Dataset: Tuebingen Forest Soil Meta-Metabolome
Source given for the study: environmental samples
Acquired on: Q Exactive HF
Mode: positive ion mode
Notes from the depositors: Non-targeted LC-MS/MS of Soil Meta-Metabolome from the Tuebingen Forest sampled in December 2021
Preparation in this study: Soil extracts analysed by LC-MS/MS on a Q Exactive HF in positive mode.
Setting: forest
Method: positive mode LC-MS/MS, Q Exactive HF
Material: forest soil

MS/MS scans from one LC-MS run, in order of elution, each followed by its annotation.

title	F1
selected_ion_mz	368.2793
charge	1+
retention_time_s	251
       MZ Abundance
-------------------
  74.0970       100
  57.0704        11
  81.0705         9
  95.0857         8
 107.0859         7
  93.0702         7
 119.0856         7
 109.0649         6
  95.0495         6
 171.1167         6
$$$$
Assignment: The ion is C21H38NO4+.
Peak formulas, by exact mass: 57.0704 = C4H9+; 81.0705 = C6H9+; 93.0702 = C7H9+; 95.0495 = C6H7O+; 95.0857 = C7H11+; 107.0859 = C8H11+; 109.0649 = C7H9O+; 119.0856 = C9H11+; 171.1167 = C13H15+

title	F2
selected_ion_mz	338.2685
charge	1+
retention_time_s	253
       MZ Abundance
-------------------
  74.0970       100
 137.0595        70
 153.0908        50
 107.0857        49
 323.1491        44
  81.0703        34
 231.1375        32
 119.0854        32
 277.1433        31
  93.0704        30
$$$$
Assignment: The ion is C20H36NO3+.
Peak formulas, by exact mass: 81.0703 = C6H9+; 93.0704 = C7H9+; 107.0857 = C8H11+; 119.0854 = C9H11+; 137.0595 = C8H9O2+; 153.0908 = C9H13O2+

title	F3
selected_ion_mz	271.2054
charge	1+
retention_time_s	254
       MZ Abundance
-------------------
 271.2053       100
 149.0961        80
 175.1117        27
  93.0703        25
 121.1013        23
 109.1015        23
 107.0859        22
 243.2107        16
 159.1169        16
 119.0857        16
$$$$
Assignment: The ion is C19H27O+.
Peak formulas, by exact mass: 93.0703 = C7H9+; 107.0859 = C8H11+; 109.1015 = C8H13+; 119.0857 = C9H11+; 149.0961 = C10H13O+; 175.1117 = C12H15O+; 243.2107 = C18H27+; 271.2053 = C19H27O+ (precursor)

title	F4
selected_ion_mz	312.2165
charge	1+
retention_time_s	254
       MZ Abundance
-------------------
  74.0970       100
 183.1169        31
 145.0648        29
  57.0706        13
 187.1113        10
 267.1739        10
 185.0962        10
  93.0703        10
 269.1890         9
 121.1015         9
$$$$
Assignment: The ion is C17H30NO4+.
Peak formulas, by exact mass: 57.0706 = C4H9+; 93.0703 = C7H9+; 145.0648 = C10H9O+; 183.1169 = C14H15+

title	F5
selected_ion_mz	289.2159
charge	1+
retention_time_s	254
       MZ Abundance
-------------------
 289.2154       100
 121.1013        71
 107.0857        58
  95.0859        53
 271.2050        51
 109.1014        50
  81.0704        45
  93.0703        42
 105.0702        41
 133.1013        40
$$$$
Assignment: The ion is C19H29O2+.
Peak formulas, by exact mass: 81.0704 = C6H9+; 93.0703 = C7H9+; 95.0859 = C7H11+; 105.0702 = C8H9+; 107.0857 = C8H11+; 109.1014 = C8H13+; 271.2050 = C19H27O+; 289.2154 = C19H29O2+ (precursor)

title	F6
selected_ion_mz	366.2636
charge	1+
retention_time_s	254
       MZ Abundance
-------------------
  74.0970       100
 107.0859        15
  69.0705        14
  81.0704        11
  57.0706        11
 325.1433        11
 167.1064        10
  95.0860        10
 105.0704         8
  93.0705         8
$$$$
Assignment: The ion is C21H36NO4+.
Peak formulas, by exact mass: 57.0706 = C4H9+; 69.0705 = C5H9+; 81.0704 = C6H9+; 93.0705 = C7H9+; 95.0860 = C7H11+; 105.0704 = C8H9+; 107.0859 = C8H11+; 167.1064 = C10H15O2+

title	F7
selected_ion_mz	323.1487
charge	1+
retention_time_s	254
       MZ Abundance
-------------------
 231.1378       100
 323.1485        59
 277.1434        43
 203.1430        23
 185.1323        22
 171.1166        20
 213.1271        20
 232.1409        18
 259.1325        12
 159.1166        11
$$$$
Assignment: The ion is C17H23O6+.
Peak formulas, by exact mass: 171.1166 = C13H15+; 185.1323 = C14H17+; 203.1430 = C14H19O+; 213.1271 = C15H17O+; 231.1378 = C15H19O2+; 259.1325 = C16H19O3+; 277.1434 = C16H21O4+; 323.1485 = C17H23O6+ (precursor)

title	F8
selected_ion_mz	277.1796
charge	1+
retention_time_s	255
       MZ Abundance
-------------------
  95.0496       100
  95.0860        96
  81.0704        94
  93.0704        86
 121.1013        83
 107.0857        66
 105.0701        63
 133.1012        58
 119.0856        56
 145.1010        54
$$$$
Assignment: The ion is C17H25O3+.
Peak formulas, by exact mass: 81.0704 = C6H9+; 93.0704 = C7H9+; 95.0496 = C6H7O+; 95.0860 = C7H11+; 105.0701 = C8H9+; 107.0857 = C8H11+; 119.0856 = C9H11+

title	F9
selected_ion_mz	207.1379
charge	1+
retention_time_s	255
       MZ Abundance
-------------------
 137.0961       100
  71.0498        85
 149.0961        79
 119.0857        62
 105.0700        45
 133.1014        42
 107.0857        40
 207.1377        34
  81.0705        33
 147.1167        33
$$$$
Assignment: The ion is C13H19O2+.
Candidates for C13H18O2 [M+H]+, with the chance of each: 11% 4-Oxo-b-ionone, CC(=O)C=CC1=C(C)C(=O)CCC1(C)C; 3% 3,5,5-trimethyl-4-(3-oxobutylidene)cyclohex-2-en-1-one, CC(=O)CC=C1C(C)=CC(=O)CC1(C)C; 86% other
Peak formulas, by exact mass: 71.0498 = C4H7O+; 81.0705 = C6H9+; 105.0700 = C8H9+; 107.0857 = C8H11+; 119.0857 = C9H11+; 137.0961 = C9H13O+; 149.0961 = C10H13O+; 207.1377 = C13H19O2+ (precursor)

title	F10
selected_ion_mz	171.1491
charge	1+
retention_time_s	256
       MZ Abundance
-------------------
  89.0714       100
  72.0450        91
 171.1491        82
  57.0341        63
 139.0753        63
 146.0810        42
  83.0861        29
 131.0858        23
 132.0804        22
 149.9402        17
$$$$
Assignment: C9H19N2O+; most likely C9H18N2O as [M+H]+. No structure assigned.
Peak formulas, by exact mass: 57.0341 = C3H5O+; 72.0450 = C3H6NO+; 83.0861 = C6H11+; 89.0714 = C3H9N2O+; 171.1491 = C9H19N2O+ (precursor)

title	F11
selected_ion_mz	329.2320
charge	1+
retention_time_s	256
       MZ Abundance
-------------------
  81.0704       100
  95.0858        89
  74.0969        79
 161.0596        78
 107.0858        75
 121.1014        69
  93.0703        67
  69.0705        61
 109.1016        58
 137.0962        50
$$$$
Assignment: The ion is C18H33O5+.
Peak formulas, by exact mass: 69.0705 = C5H9+; 81.0704 = C6H9+; 93.0703 = C7H9+; 95.0858 = C7H11+; 107.0858 = C8H11+; 109.1016 = C8H13+; 137.0962 = C9H13O+; 161.0596 = C10H9O2+

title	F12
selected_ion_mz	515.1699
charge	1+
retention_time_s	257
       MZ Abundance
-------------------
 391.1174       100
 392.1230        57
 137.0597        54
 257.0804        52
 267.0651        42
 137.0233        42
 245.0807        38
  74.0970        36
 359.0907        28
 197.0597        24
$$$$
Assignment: C30H27O8+; most likely C30H26O8 as [M+H]+. No structure assigned.
Peak formulas, by exact mass: 137.0233 = C7H5O3+; 137.0597 = C8H9O2+; 197.0597 = C13H9O2+; 245.0807 = C14H13O4+; 257.0804 = C15H13O4+; 267.0651 = C16H11O4+; 359.0907 = C22H15O5+; 391.1174 = C23H19O6+
